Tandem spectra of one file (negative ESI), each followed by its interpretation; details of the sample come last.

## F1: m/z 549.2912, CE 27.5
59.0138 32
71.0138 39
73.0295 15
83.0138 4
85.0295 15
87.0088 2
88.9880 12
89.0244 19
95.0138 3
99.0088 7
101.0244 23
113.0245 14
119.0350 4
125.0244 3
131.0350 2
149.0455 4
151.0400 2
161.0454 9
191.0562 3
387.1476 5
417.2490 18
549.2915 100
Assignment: C26H45O12-; most likely C26H46O12 as [M-H]-. No structure assigned.
Annotated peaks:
59.0138 C2H3O2-
71.0138 C3H3O2-
73.0295 C3H5O2-
83.0138 C4H3O2-
85.0295 C4H5O2-
87.0088 C3H3O3-
88.9880 C2HO4-
89.0244 C3H5O3-
95.0138 C5H3O2-
99.0088 C4H3O3-
101.0244 C4H5O3-
113.0245 C5H5O3-
119.0350 C4H7O4-
125.0244 C6H5O3-
131.0350 C5H7O4-
149.0455 C5H9O5-
151.0400 C8H7O3-
161.0454 C6H9O5-
191.0562 C7H11O6-
417.2490 C21H37O8-
549.2915 C26H45O12- precursor

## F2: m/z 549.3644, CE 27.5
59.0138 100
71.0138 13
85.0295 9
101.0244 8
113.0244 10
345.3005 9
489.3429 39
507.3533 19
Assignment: Ion formula C28H53O10-; adduct and structure open.
Annotated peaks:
59.0138 C2H3O2-
71.0138 C3H3O2-
85.0295 C4H5O2-
101.0244 C4H5O3-
113.0244 C5H5O3-
489.3429 C26H49O8- loss of C2H4O2

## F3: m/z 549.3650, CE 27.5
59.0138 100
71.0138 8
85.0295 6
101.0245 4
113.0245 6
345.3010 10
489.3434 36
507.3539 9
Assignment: Ion formula C28H53O10-; adduct and structure open.
Annotated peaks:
59.0138 C2H3O2-
71.0138 C3H3O2-
85.0295 C4H5O2-
101.0245 C4H5O3-
113.0245 C5H5O3-
345.3010 C20H41O4-
489.3434 C26H49O8- loss of C2H4O2
507.3539 C26H51O9- loss of C2H2O

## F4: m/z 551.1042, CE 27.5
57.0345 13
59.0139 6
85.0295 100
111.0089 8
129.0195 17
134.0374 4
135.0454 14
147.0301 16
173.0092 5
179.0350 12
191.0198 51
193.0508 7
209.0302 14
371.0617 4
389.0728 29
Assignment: C24H23O15-; most likely C24H24O15 as [M-H]-. No structure assigned. Likely class: Organooxygen compounds.
Annotated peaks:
57.0345 C3H5O-
59.0139 C2H3O2-
85.0295 C4H5O2-
111.0089 C5H3O3-
129.0195 C5H5O4-
135.0454 C8H7O2-
147.0301 C5H7O5-
173.0092 C6H5O6-
179.0350 C9H7O4-
191.0198 C6H7O7-
193.0508 C10H9O4-
209.0302 C6H9O8-
371.0617 C15H15O11-
389.0728 C15H17O12-
Candidates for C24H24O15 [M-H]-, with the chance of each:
COc1cc(C(=O)OC(C(=O)O)C(O)C(O)C(OC(=O)C=Cc2ccc(O)c(O)c2)C(=O)O)cc(OC)c1O (in silico) 0.08
COc1cc(C(=O)OC(C(=O)O)C(O)C(OC(=O)C=Cc2ccc(O)c(O)c2)C(O)C(=O)O)cc(OC)c1O (in silico) 0.03
COc1cc(C(=O)OC(C(O)C(=O)O)C(O)C(OC(=O)C=Cc2ccc(O)c(O)c2)C(=O)O)cc(OC)c1O (in silico) 0.03
other 0.86

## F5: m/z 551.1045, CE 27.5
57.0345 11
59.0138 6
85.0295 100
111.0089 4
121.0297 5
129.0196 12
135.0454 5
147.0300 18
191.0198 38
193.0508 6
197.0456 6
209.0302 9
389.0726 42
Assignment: C24H23O15-; most likely C24H24O15 as [M-H]-. No structure assigned.
Annotated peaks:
57.0345 C3H5O-
59.0138 C2H3O2-
85.0295 C4H5O2-
111.0089 C5H3O3-
121.0297 C7H5O2-
129.0196 C5H5O4-
135.0454 C8H7O2-
147.0300 C5H7O5-
191.0198 C6H7O7-
193.0508 C10H9O4-
197.0456 C9H9O5-
209.0302 C6H9O8-
389.0726 C15H17O12-
Candidates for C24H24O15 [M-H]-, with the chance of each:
COc1cc(C(=O)OC(C(=O)O)C(O)C(O)C(OC(=O)C=Cc2ccc(O)c(O)c2)C(=O)O)cc(OC)c1O (in silico) 0.08
COc1cc(C(=O)OC(C(=O)O)C(O)C(OC(=O)C=Cc2ccc(O)c(O)c2)C(O)C(=O)O)cc(OC)c1O (in silico) 0.03
COc1cc(C(=O)OC(C(O)C(=O)O)C(O)C(OC(=O)C=Cc2ccc(O)c(O)c2)C(=O)O)cc(OC)c1O (in silico) 0.03
other 0.86

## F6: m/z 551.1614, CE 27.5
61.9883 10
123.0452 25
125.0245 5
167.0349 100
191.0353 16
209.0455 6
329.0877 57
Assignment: Ion formula C22H31O16-; adduct and structure open.
Annotated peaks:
123.0452 C7H7O2-
125.0245 C6H5O3-
167.0349 C8H7O4-
191.0353 C10H7O4-
209.0455 C10H9O5-
329.0877 C14H17O9-

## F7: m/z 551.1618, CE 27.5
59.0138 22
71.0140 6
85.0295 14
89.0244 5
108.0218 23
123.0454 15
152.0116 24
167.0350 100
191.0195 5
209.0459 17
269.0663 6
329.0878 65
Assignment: Ion formula C22H31O16-; adduct and structure open.
Annotated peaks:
59.0138 C2H3O2-
71.0140 C3H3O2-
85.0295 C4H5O2-
89.0244 C3H5O3-
108.0218 C6H4O2-•
123.0454 C7H7O2-
152.0116 C7H4O4-•
167.0350 C8H7O4-
191.0195 C6H7O7-
209.0459 C10H9O5-
329.0878 C14H17O9-

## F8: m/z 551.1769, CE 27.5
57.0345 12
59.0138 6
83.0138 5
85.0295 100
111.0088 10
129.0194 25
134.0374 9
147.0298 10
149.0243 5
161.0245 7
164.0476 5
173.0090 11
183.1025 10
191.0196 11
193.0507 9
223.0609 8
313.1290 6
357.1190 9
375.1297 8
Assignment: C26H31O13-; most likely C26H32O13 as [M-H]-. No structure assigned.
Annotated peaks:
57.0345 C3H5O-
59.0138 C2H3O2-
83.0138 C4H3O2-
85.0295 C4H5O2-
111.0088 C5H3O3-
129.0194 C5H5O4-
147.0298 C5H7O5-
149.0243 C8H5O3-
161.0245 C9H5O3-
173.0090 C6H5O6-
183.1025 C10H15O3-
191.0196 C6H7O7-
193.0507 C10H9O4-
223.0609 C11H11O5-
313.1290 C15H21O7-
357.1190 C16H21O9-
375.1297 C16H23O10-

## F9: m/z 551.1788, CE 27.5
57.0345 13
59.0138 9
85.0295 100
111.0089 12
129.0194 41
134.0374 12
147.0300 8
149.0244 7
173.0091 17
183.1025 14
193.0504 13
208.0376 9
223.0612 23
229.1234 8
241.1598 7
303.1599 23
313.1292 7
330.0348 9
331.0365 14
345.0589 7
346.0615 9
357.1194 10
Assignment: C26H31O13-; most likely C26H32O13 as [M-H]-. No structure assigned.
Annotated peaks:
57.0345 C3H5O-
59.0138 C2H3O2-
85.0295 C4H5O2-
111.0089 C5H3O3-
129.0194 C5H5O4-
134.0374 C8H6O2-•
147.0300 C5H7O5-
149.0244 C8H5O3-
173.0091 C6H5O6-
183.1025 C10H15O3-
193.0504 C10H9O4-
223.0612 C11H11O5-
229.1234 C15H17O2-
241.1598 C17H21O-
303.1599 C18H23O4-
313.1292 C15H21O7-
357.1194 C16H21O9-

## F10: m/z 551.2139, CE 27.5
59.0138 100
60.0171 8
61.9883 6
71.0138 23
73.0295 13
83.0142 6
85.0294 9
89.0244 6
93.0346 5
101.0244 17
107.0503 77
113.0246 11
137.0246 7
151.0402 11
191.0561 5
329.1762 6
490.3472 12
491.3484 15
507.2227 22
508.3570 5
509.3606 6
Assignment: C27H35O12-; most likely C27H36O12 as [M-H]-. No structure assigned.
Annotated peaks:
59.0138 C2H3O2-
71.0138 C3H3O2-
73.0295 C3H5O2-
83.0142 C4H3O2-
85.0294 C4H5O2-
89.0244 C3H5O3-
93.0346 C6H5O-
101.0244 C4H5O3-
107.0503 C7H7O-
113.0246 C5H5O3-
137.0246 C7H5O3-
151.0402 C8H7O3-
191.0561 C7H11O6-
329.1762 C20H25O4-

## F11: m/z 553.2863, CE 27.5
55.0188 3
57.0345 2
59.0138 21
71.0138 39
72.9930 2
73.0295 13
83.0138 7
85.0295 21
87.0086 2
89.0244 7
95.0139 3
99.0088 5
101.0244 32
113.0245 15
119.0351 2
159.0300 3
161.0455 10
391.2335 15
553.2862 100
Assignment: Ion formula C25H45O13-; adduct and structure open.
Annotated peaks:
55.0188 C3H3O-
57.0345 C3H5O-
59.0138 C2H3O2-
71.0138 C3H3O2-
72.9930 C2HO3-
73.0295 C3H5O2-
83.0138 C4H3O2-
85.0295 C4H5O2-
87.0086 C3H3O3-
89.0244 C3H5O3-
95.0139 C5H3O2-
99.0088 C4H3O3-
101.0244 C4H5O3-
113.0245 C5H5O3-
119.0351 C4H7O4-
159.0300 C6H7O5-
161.0455 C6H9O5-
391.2335 C19H35O8-
553.2862 C25H45O13- precursor

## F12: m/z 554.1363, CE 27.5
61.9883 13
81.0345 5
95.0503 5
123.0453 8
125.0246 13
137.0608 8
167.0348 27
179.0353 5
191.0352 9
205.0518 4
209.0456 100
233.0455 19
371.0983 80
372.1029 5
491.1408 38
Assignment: Precursor ion composition C20H28NO17-; no structure assigned.
Annotated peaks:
81.0345 C5H5O-
95.0503 C6H7O-
123.0453 C7H7O2-
125.0246 C6H5O3-
137.0608 C8H9O2-
167.0348 C8H7O4-
179.0353 C9H7O4-
191.0352 C10H7O4-
205.0518 C11H9O4-
209.0456 C10H9O5-
233.0455 C12H9O5-
371.0983 C16H19O10-

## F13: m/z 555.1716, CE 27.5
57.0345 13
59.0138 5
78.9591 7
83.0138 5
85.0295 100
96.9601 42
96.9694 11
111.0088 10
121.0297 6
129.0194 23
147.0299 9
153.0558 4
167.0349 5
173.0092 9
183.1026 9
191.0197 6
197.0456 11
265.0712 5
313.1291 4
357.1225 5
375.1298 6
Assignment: C25H31O14-; most likely C25H32O14 as [M-H]-. No structure assigned.
Annotated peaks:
57.0345 C3H5O-
59.0138 C2H3O2-
83.0138 C4H3O2-
85.0295 C4H5O2-
111.0088 C5H3O3-
121.0297 C7H5O2-
129.0194 C5H5O4-
147.0299 C5H7O5-
153.0558 C8H9O3-
167.0349 C8H7O4-
173.0092 C6H5O6-
183.1026 C10H15O3-
191.0197 C6H7O7-
197.0456 C9H9O5-
313.1291 C15H21O7-
375.1298 C16H23O10-

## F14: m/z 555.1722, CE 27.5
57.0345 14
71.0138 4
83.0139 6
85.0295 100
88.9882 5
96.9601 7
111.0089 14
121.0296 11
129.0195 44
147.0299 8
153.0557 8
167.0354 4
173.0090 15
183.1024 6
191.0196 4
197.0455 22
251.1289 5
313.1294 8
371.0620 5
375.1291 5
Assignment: C25H31O14-; most likely C25H32O14 as [M-H]-. No structure assigned.
Annotated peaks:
57.0345 C3H5O-
71.0138 C3H3O2-
83.0139 C4H3O2-
85.0295 C4H5O2-
88.9882 C2HO4-
111.0089 C5H3O3-
121.0296 C7H5O2-
129.0195 C5H5O4-
147.0299 C5H7O5-
153.0557 C8H9O3-
167.0354 C8H7O4-
173.0090 C6H5O6-
183.1024 C10H15O3-
191.0196 C6H7O7-
197.0455 C9H9O5-
251.1289 C14H19O4-
313.1294 C15H21O7-
371.0620 C15H15O11-

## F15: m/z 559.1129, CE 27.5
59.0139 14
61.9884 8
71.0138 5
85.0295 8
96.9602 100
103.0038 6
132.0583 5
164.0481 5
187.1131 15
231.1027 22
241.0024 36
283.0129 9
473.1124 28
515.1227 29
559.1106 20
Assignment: Tentative composition C23H27O14S-.
Annotated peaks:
59.0139 C2H3O2-
71.0138 C3H3O2-
85.0295 C4H5O2-
96.9602 HO4S-
103.0038 C3H3O4-
187.1131 C13H15O-
231.1027 C14H15O3-
241.0024 C6H9O8S-
283.0129 C8H11O9S-
473.1124 C20H25O11S- loss of C3H2O3
515.1227 C22H27O12S- loss of CO2
559.1106 C23H27O14S- precursor
Candidates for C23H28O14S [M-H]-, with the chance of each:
paeoniflorin sulfonate, CC12CC3(OS(=O)(=O)O)OC(O1)C1(COC(=O)c4ccccc4)C3CC21OC1OC(CO)C(O)C(O)C1O 0.14
other 0.86

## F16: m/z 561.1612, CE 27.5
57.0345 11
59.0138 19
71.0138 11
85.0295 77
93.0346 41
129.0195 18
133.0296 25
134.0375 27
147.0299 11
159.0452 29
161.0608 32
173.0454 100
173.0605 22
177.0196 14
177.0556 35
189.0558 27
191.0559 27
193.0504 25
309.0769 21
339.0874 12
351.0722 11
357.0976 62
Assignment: C27H29O13-; most likely C27H30O13 as [M-H]-. No structure assigned.
Annotated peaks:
57.0345 C3H5O-
59.0138 C2H3O2-
71.0138 C3H3O2-
85.0295 C4H5O2-
93.0346 C6H5O-
129.0195 C5H5O4-
133.0296 C8H5O2-
134.0375 C8H6O2-•
147.0299 C5H7O5-
159.0452 C10H7O2-
161.0608 C10H9O2-
173.0454 C7H9O5-
173.0605 C11H9O2-
177.0196 C9H5O4-
177.0556 C10H9O3-
189.0558 C11H9O3-
191.0559 C7H11O6-
193.0504 C10H9O4-
309.0769 C18H13O5-
339.0874 C19H15O6-
351.0722 C16H15O9-

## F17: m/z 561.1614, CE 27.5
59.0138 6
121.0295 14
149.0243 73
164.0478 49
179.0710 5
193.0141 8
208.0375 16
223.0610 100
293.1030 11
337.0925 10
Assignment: C27H29O13-; most likely C27H30O13 as [M-H]-. No structure assigned.
Annotated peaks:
59.0138 C2H3O2-
121.0295 C7H5O2-
149.0243 C8H5O3-
164.0478 C9H8O3-•
179.0710 C10H11O3-
193.0141 C9H5O5-
208.0375 C10H8O5-•
223.0610 C11H11O5-
293.1030 C15H17O6-

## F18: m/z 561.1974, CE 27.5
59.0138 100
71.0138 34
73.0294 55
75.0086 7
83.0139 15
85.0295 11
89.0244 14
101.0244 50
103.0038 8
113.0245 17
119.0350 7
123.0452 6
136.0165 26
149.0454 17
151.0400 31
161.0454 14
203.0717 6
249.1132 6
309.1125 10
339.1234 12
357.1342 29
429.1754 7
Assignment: C28H33O12-; most likely C28H34O12 as [M-H]-. No structure assigned.
Annotated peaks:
59.0138 C2H3O2-
71.0138 C3H3O2-
73.0294 C3H5O2-
75.0086 C2H3O3-
83.0139 C4H3O2-
85.0295 C4H5O2-
89.0244 C3H5O3-
101.0244 C4H5O3-
103.0038 C3H3O4-
113.0245 C5H5O3-
119.0350 C4H7O4-
123.0452 C7H7O2-
136.0165 C7H4O3-•
149.0454 C5H9O5-
151.0400 C8H7O3-
161.0454 C6H9O5-
203.0717 C12H11O3-
249.1132 C14H17O4-
357.1342 C20H21O6-

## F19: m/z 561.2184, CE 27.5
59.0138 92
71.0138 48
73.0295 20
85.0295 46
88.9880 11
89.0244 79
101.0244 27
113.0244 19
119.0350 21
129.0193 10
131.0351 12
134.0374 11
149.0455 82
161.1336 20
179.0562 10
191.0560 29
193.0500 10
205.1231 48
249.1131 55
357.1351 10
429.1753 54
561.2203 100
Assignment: C25H37O14-; most likely C25H38O14 as [M-H]-. No structure assigned.
Annotated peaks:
59.0138 C2H3O2-
71.0138 C3H3O2-
73.0295 C3H5O2-
85.0295 C4H5O2-
88.9880 C2HO4-
89.0244 C3H5O3-
101.0244 C4H5O3-
113.0244 C5H5O3-
119.0350 C4H7O4-
129.0193 C5H5O4-
131.0351 C5H7O4-
134.0374 C8H6O2-•
149.0455 C5H9O5-
161.1336 C12H17-
179.0562 C6H11O6-
191.0560 C7H11O6-
205.1231 C13H17O2-
249.1131 C14H17O4-
561.2203 C25H37O14- precursor

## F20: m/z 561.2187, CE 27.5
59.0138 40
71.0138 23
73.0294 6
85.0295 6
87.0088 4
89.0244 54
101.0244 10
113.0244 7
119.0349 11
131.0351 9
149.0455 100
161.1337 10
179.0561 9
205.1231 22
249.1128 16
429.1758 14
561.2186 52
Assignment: C25H37O14-; most likely C25H38O14 as [M-H]-. No structure assigned.
Annotated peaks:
59.0138 C2H3O2-
71.0138 C3H3O2-
73.0294 C3H5O2-
85.0295 C4H5O2-
87.0088 C3H3O3-
89.0244 C3H5O3-
101.0244 C4H5O3-
113.0244 C5H5O3-
119.0349 C4H7O4-
131.0351 C5H7O4-
149.0455 C5H9O5-
161.1337 C12H17-
179.0561 C6H11O6-
205.1231 C13H17O2-
561.2186 C25H37O14- precursor

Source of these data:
Source given for the study: Zanthoxylum armatum
MS platform: Q Exactive
Data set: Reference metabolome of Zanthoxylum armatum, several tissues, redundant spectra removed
